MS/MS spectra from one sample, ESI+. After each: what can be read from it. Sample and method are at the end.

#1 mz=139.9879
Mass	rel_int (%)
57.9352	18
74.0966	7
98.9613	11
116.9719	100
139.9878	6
No annotation. tR 8.1 min.

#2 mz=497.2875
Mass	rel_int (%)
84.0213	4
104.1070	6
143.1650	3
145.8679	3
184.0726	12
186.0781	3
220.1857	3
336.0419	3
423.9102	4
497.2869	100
Unassigned. tR 7.7 min.

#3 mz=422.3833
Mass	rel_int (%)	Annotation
71.0857	5	C5H11+
89.0598	100
90.0630	8
119.8690	4
133.0859	61
134.0890	7
177.1121	4
195.1229	57	C8H19O5+
239.1493	20
Likely formula C23H48O5 ([M+NH4]+, ion C23H52NO5+). tR 7.4 min.
Structure candidates for C23H48O5 [M+NH4]+, most likely first: 2-[2-[2-(2-pentadecoxyethoxy)ethoxy]ethoxy]ethanol, CCCCCCCCCCCCCCCOCCOCCOCCOCCO, p=0.48; none of these, p=0.52

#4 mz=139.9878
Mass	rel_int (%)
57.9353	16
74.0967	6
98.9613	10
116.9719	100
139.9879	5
No annotation. tR 7.6 min.

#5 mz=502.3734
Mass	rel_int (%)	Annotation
57.0704	18	C4H9+
71.0279	3
71.0857	33	C5H11+
85.1013	20	C6H13+
87.0441	4	C4H7O2+
89.0597	100
93.0696	3
121.0648	46	C8H9O+
133.0859	47
147.0799	6	C10H11O+
165.0911	34	C10H13O2+
177.1120	8
209.1175	6	C12H17O3+
247.2055	15	C17H27O+
271.1548	3
291.2307	26
359.2070	31	C18H31O7+
485.3478	4	C27H49O7+ (loss of NH3)
Composition C27H52NO7+; not identified further. tR 6.9 min.

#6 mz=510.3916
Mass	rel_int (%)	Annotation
60.0812	2	C3H10N+
86.0967	10	C5H12N+
104.1070	100	C5H14NO+
118.8365	2
125.0001	3	C2H6O4P+
184.0728	16	C5H15NO4P+
251.7220	2
340.7618	2
364.2287	3
510.3917	10	C26H57NO6P+ precursor
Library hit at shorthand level: LPC O-18:0 | C26H56NO6P | [M+H]+. The spectrum gives chain length, not branching or attachment site. (ether lysophosphatidylcholine). tR 7.1 min.

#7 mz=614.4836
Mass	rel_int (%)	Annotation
57.0703	14	C4H9+
59.0496	100	C3H7O+
89.0598	5	C4H9O2+
115.1117	13	C7H15O+
117.0908	10	C6H13O2+
133.0859	2
173.1536	21	C10H21O2+
Likely formula C31H64O10 ([M+NH4]+, ion C31H68NO10+). tR 7.0 min.
Structure candidates for C31H64O10 [M+NH4]+, most likely first: CCCCOCC(C)OCC(C)OCC(C)OCC(C)OCC(C)OCC(C)OCC(C)OCC(C)OCC(C)O, p=0.46; CCCCOC(C)COC(C)COC(C)COC(C)COC(C)COC(C)COC(C)COC(C)COC(C)CO, p=0.09; none of these, p=0.45

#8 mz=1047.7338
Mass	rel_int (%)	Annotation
60.0813	3
86.0966	19	C5H12N+
104.1069	97	C5H14NO+
184.0735	100	C5H15NO4P+
198.0890	2
506.3605	3
524.3702	32
937.1351	2
982.4163	3
991.4432	2
Composition C52H109N2O14P2+; not identified further. Likely class: Glycerophospholipids. tR 6.9 min.

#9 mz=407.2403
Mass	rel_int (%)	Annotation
107.0858	3	C8H11+
149.0968	4	C10H13O+
167.1069	11	C10H15O2+
235.0948	14	C11H16NaO4+
287.9341	3
295.1147	6	C13H20NaO6+
347.2193	20	C19H32NaO4+ (loss of C2H4O2)
390.2631	3
407.2400	100	C21H36NaO6+ precursor
Likely formula C21H36O6 ([M+Na]+, ion C21H36NaO6+). tR 6.9 min.

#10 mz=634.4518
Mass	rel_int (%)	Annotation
57.0704	19	C4H9+
71.0859	32	C5H11+
85.1013	18	C6H13+
87.0441	21	C4H7O2+
89.0598	100	C4H9O2+
104.1072	4
121.0648	15	C8H9O+
133.0860	60	C6H13O3+
147.0800	11	C10H11O+
163.1120	6	C11H15O+
165.0915	14	C10H13O2+
177.1123	7	C8H17O4+
184.0736	6
209.1169	3	C12H17O3+
247.2059	14	C17H27O+
291.2307	34
359.9598	3
447.3441	3
C33H60O10, seen as [M+NH4]+. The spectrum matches Nonoxynol-9, CCCCCCCCCc1ccc(OCCOCCOCCOCCOCCOCCOCCOCCOCCO)cc1 (MSI level 2). tR 6.9 min.

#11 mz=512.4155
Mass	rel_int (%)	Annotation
87.0441	2
89.0597	100	C4H9O2+
133.0859	67	C6H13O3+
134.0892	2
177.1121	15	C8H17O4+
221.1376	2
239.1488	3
283.1749	3
327.2012	30	C14H31O8+
328.2045	2
Likely formula C26H54O8 ([M+NH4]+, ion C26H58NO8+). Likely class: Organooxygen compounds. tR 7.0 min.
Structure candidates for C26H54O8 [M+NH4]+, most likely first: Dodecylheptaglycol, CCCCCCCCCCCCOCCOCCOCCOCCOCCOCCOCCO, p=0.30; CCCCCCCCCCC(C)OCCOCCOCCOCCOCCOCCOCCO (in silico), p=0.05; none of these, p=0.65

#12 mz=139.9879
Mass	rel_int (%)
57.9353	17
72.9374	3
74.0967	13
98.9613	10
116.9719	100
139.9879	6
Not annotated. tR 8.6 min.

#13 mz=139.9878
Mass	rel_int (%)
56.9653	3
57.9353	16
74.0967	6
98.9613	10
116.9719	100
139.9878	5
Unassigned. tR 7.1 min.

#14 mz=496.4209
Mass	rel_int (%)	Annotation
87.0442	2
89.0597	100
133.0859	61
177.1122	16
195.1227	3
239.1490	3
283.1749	37	C12H27O7+
284.1791	2
Likely formula C26H54O7 ([M+NH4]+, ion C26H58NO7+). tR 7.7 min.
Structure candidates for C26H54O7 [M+NH4]+, most likely first: 3,6,9,12,15,18-Hexaoxadotriacontan-1-ol, CCCCCCCCCCCCCCOCCOCCOCCOCCOCCOCCO, p=0.30; CCCCCCCCCCCCC(C)OCCOCCOCCOCCOCCOCCO (in silico), p=0.07; none of these, p=0.63

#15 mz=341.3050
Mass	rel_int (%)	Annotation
57.0339	8	C3H5O+
57.0703	48	C4H9+
67.0546	9	C5H7+
71.0859	43	C5H11+
80.0140	5
81.0701	22	C6H9+
83.0856	12	C6H11+
85.1013	31	C6H13+
95.0855	28	C7H11+
97.1014	9	C7H13+
109.1012	10	C8H13+
143.0853	7
159.2043	6
185.1334	6
228.0767	6
309.2232	7
341.3059	100	C21H41O3+ precursor
Composition C21H41O3+; not identified further. tR 7.2 min.

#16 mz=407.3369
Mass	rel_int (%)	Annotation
57.0703	3	C4H9+
89.0598	100
133.0860	66
151.0965	4	C6H15O4+
195.1234	10	C8H19O5+
239.1488	30	C10H23O6+
264.1286	2
386.6615	3
397.9357	2
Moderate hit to Laureth-5, CCCCCCCCCCCCOCCOCCOCCOCCOCCO; C22H46O6 as [M+H]+. The formula is firmer than the structure. Branching and double-bond position are not determined by this spectrum. tR 7.0 min.

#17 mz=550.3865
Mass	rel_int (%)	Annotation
60.0812	6	C3H10N+
86.0965	20	C5H12N+
104.1070	88	C5H14NO+
124.9997	8	C2H6O4P+
184.0734	100	C5H15NO4P+
532.3775	3
550.3837	6	C28H57NO7P+ precursor
LPC 20:1, C28H56NO7P, [M+H]+; lysophosphatidylcholine by its class-specific fragments. tR 7.0 min.

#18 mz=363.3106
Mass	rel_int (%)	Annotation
59.0610	3
89.0598	100
93.8900	3
107.0704	5	C4H11O3+
112.1359	3
133.0857	33
151.0962	5	C6H15O4+
177.1125	7
195.1228	44	C8H19O5+
236.2491	3
258.9527	3
290.2305	4
349.8467	4
Likely formula C20H42O5 ([M+H]+, ion C20H43O5+). tR 7.0 min.
Structure candidates for C20H42O5 [M+H]+, most likely first: 3,6,9,12-Tetraoxatetracosan-1-ol, CCCCCCCCCCCCOCCOCCOCCOCCO, p=0.30; 2-[2-[2-(2-dodecan-2-yloxyethoxy)ethoxy]ethoxy]ethanol, CCCCCCCCCCC(C)OCCOCCOCCOCCO, p=0.08; none of these, p=0.62

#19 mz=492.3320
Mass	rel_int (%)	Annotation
87.0441	28	C4H7O2+
173.1328	100	C13H17+
174.1360	6
185.1333	4	C14H17+
255.2108	9	C19H27+
327.2328	22	C22H31O2+
Composition C28H46NO6+; not identified further. Likely class: Prenol lipids. tR 7.7 min.

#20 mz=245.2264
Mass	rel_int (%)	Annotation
67.0546	5	C5H7+
81.0701	16	C6H9+
93.0701	13	C7H9+
95.0855	18	C7H11+
105.0700	14	C8H9+
107.0856	6	C8H11+
109.1014	11	C8H13+
119.0855	15	C9H11+
121.1012	22	C9H13+
133.1011	24	C10H13+
135.1169	6	C10H15+
147.1171	17	C11H15+ (loss of C7H14)
149.1328	11	C11H17+ (loss of C7H12)
161.1325	24	C12H17+ (loss of C6H12)
163.1484	12	C12H19+ (loss of C6H10)
175.1483	14	C13H19+ (loss of C5H10)
189.1633	11	C14H21+ (loss of C4H8)
245.2263	100	C18H29+ precursor
Composition C18H29+; not identified further. tR 7.9 min.

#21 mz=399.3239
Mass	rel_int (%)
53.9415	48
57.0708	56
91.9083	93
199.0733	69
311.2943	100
No confident match or formula. tR 7.2 min.

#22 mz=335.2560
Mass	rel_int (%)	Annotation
64.0584	8
64.0617	6
67.0546	7	C5H7+
81.0701	10	C6H9+
82.9826	7
95.0856	12	C7H11+
288.8781	9
335.2556	100	C19H36NaO3+ precursor
Composition C19H36NaO3+; not identified further. This ion alone may not settle the call. tR 7.5 min.

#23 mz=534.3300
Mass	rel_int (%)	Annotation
51.0582	4
57.0577	4
93.0699	26	C7H9+
93.1230	6
121.1015	5	C9H13+
165.0913	62	C10H13O2+
183.1014	6	C10H15O3+
225.1124	100	C12H17O4+
271.0579	5
285.1329	17	C14H21O6+
446.4927	5
454.9057	5
492.3046	6
Likely formula C26H44O10 ([M+NH4]+, ion C26H48NO10+). tR 6.9 min.

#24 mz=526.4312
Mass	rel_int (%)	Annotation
57.0703	4
71.0857	3
85.1013	2
87.0440	3
88.0393	6
89.0597	100
106.0498	4
133.0859	68
134.0891	2
155.0103	4
177.1121	16
221.1387	2
239.1488	3
283.1745	3
327.2010	26	C14H31O8+
341.3050	10
Likely formula C27H56O8 ([M+NH4]+, ion C27H60NO8+). Likely class: Organooxygen compounds. tR 7.4 min.
Structure candidates for C27H56O8 [M+NH4]+, most likely first: CCCCCCCCCCCCCOCCOCCOCCOCCOCCOCCOCCO, p=0.19; CCCCCCCCCCCC(C)OCCOCCOCCOCCOCCOCCOCCO (in silico), p=0.10; none of these, p=0.71

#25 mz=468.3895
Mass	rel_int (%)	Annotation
87.0441	2
89.0598	100
133.0859	56
177.1122	16
195.1229	4
239.1485	3
283.1749	41	C12H27O7+
284.1781	3
Likely formula C24H50O7 ([M+NH4]+, ion C24H54NO7+). Likely class: Organooxygen compounds. tR 7.0 min.
Structure candidates for C24H50O7 [M+NH4]+, most likely first: Hexaethylene glycol monododecyl ether, CCCCCCCCCCCCOCCOCCOCCOCCOCCOCCO, p=0.15; CCCCCCCCCCC(C)OCCOCCOCCOCCOCCOCCO (in silico), p=0.05; CCCCCCCC(CCCC)OCCOCCOCCOCCOCCOCCO, p=0.04; none of these, p=0.76

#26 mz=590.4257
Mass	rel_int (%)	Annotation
57.0704	16	C4H9+
71.0858	46	C5H11+
85.1011	24	C6H13+
87.0442	8	C4H7O2+
89.0597	100
121.0646	24	C8H9O+
133.0859	74
147.0805	8	C10H11O+
149.0968	4	C10H13O+
165.0912	16	C10H13O2+
177.1122	15
209.1167	5	C12H17O3+
247.2063	24	C17H27O+
291.2309	31	C19H31O2+
309.1950	4
335.2582	6
338.1919	4
369.2842	4
Likely formula C31H56O9 ([M+NH4]+, ion C31H60NO9+). tR 6.9 min.
Structure candidates for C31H56O9 [M+NH4]+, most likely first: CCCCCCCCCc1ccc(OCCOCCOCCOCCOCCOCCOCCOCCO)cc1, p=0.42; CCCCCCC(C)(C)c1ccc(OCCOCCOCCOCCOCCOCCOCCOCCO)cc1, p=0.07; CCC(C)CCC(CC)c1ccc(OCCOCCOCCOCCOCCOCCOCCOCCO)cc1, p=0.03; none of these, p=0.48

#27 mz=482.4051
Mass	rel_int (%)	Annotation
53.9781	3
57.0703	20	C4H9+
71.0859	19	C5H11+
73.0650	4
85.1014	7	C6H13+
89.0598	100
105.1307	4
133.0860	67
177.1124	19
283.1762	22	C12H27O7+
291.6962	4
Likely formula C25H52O7 ([M+NH4]+, ion C25H56NO7+). Likely class: Organooxygen compounds. tR 7.5 min.
Structure candidates for C25H52O7 [M+NH4]+, most likely first: CCCCCCCCCCCCCOCCOCCOCCOCCOCCOCCO, p=0.30; CC(C)CCCCCCCCCCOCCOCCOCCOCCOCCOCCO, p=0.11; none of these, p=0.59

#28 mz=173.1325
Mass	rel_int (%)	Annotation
89.9400	2
90.9031	6
118.9672	7
130.9664	2
131.0856	100	C10H11+ (loss of C3H6)
131.9300	9
132.0887	6
148.9770	7
149.9406	16
149.9776	2
150.0138	2
173.1325	87	C13H17+ precursor
Composition C13H17+; not identified further. tR 6.9 min.

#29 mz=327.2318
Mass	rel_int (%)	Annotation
81.0704	5	C6H9+
87.0442	8	C4H7O2+
89.0598	9
95.0161	7
95.0854	8	C7H11+
131.0857	6	C10H11+
138.1708	5
143.0860	9	C11H11+
159.1169	8	C12H15+
171.1165	7	C13H15+
173.1317	5	C13H17+
183.1166	4	C14H15+
185.1319	5	C14H17+
225.1640	11	C17H21+
262.8986	5
265.1955	9	C20H25+ (loss of C2H6O2)
267.2116	8	C20H27+ (loss of C2H4O2)
327.2318	100	C22H31O2+ precursor
Composition C22H31O2+; not identified further. Likely class: Prenol lipids. tR 7.7 min.
Structure candidates, most likely first: CC(C)c1ccc2c(c1)CCC1C(C)(C=CC(=O)O)CCCC21C as [M+H]+, p=0.22; CC(=O)OCC1(C)C(O)CCC2(C)c3ccc(C(C)C)cc3CCC21 as [M+H-H2O]+, p=0.14; CC(=O)OCC1(C)C=CCC2(C)c3ccc(C(C)C)cc3CCC12 as [M+H]+ (in silico), p=0.04; CC(=O)OCC1(C)CCCC2(C)c3ccc(C(C)C)cc3C(O)CC12 as [M+H-H2O]+, p=0.03; none of these, p=0.57

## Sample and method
Organism or sample type: Mus musculus
Instrument: Q Exactive
Preparation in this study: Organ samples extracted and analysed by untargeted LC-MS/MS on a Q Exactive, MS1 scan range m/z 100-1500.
Sample: sex: female; material: blood
Dataset: ABX 3D Mouse Plates 22-28
Tags: 3DMouse
